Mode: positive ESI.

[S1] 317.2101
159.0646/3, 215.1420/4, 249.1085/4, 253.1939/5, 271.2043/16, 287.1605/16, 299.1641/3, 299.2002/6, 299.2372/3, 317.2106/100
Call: Likely formula C20H28O3 ([M+H]+, ion C20H29O3+). Observed at 440 s.
Chance of each structure for C20H28O3 [M+H]+: 7-oxo-13-epi-pimara-8,15-dien-18-oic acid, C=CC1(C)CCC2=C(C1)C(=O)CC1C(C)(C(=O)O)CCCC21C: 6%; CC(C)C1C=CC2=C(CCC3C(C)(C(=O)O)CCCC23C)C1=O: 4%; C=CC1(C)CCC2=C(CCC3C(C)(C(=O)O)CCCC23C)C1=O: 3%; not listed: 87%
Peaks: 317.2106 C20H29O3+ (precursor); 299.2002 C20H27O2+ loss of H2O; 271.2043 C19H27O+ loss of CH2O2; 253.1939 C19H25+ loss of CH2O2 + H2O; 215.1420 C15H19O+

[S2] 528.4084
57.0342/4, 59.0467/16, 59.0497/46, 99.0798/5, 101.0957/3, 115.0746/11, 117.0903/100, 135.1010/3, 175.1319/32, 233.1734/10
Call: Likely formula C26H54O9 ([M+NH4]+, ion C26H58NO9+). Observed at 430 s.
Chance of each structure for C26H54O9 [M+NH4]+: CCOC(C)COC(C)COC(C)COC(C)COC(C)COC(C)COC(C)COC(C)CO: 39%; CCOCC(C)OCC(C)OCC(C)OCC(C)OCC(C)OCC(C)OCC(C)OCC(C)O: 30%; not listed: 31%
Peaks: 233.1734 C12H25O4+; 175.1319 C9H19O3+; 117.0903 C6H13O2+; 115.0746 C6H11O2+; 99.0798 C6H11O+; 59.0497 C3H7O+

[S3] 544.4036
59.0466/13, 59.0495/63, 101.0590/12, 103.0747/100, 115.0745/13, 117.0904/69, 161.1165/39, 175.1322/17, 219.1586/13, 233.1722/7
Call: Likely formula C26H54O10 ([M+NH4]+, ion C26H58NO10+). Observed at 432 s.
Peaks: 219.1586 C11H23O4+; 175.1322 C9H19O3+; 161.1165 C8H17O3+; 117.0904 C6H13O2+; 115.0745 C6H11O2+; 103.0747 C5H11O2+; 101.0590 C5H9O2+; 59.0495 C3H7O+

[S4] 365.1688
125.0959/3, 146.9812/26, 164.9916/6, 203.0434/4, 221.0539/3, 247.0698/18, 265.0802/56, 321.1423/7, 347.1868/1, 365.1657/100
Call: No confident match or formula. Observed at 437 s.

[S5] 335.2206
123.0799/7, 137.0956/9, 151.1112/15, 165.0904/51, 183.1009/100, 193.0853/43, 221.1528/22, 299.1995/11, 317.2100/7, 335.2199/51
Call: Ion formula C20H31O4+; adduct and structure open. Observed at 439 s.
Peaks: 335.2199 C20H31O4+ (precursor); 317.2100 C20H29O3+ loss of H2O; 299.1995 C20H27O2+ loss of 2 H2O; 221.1528 C14H21O2+; 193.0853 C11H13O3+; 183.1009 C10H15O3+; 165.0904 C10H13O2+; 151.1112 C10H15O+; 137.0956 C9H13O+; 123.0799 C8H11O+

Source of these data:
Source given for the study: environmental samples
Instrument: LTQ Orbitrap Elite
Material: sea spray aerosol on filter
Data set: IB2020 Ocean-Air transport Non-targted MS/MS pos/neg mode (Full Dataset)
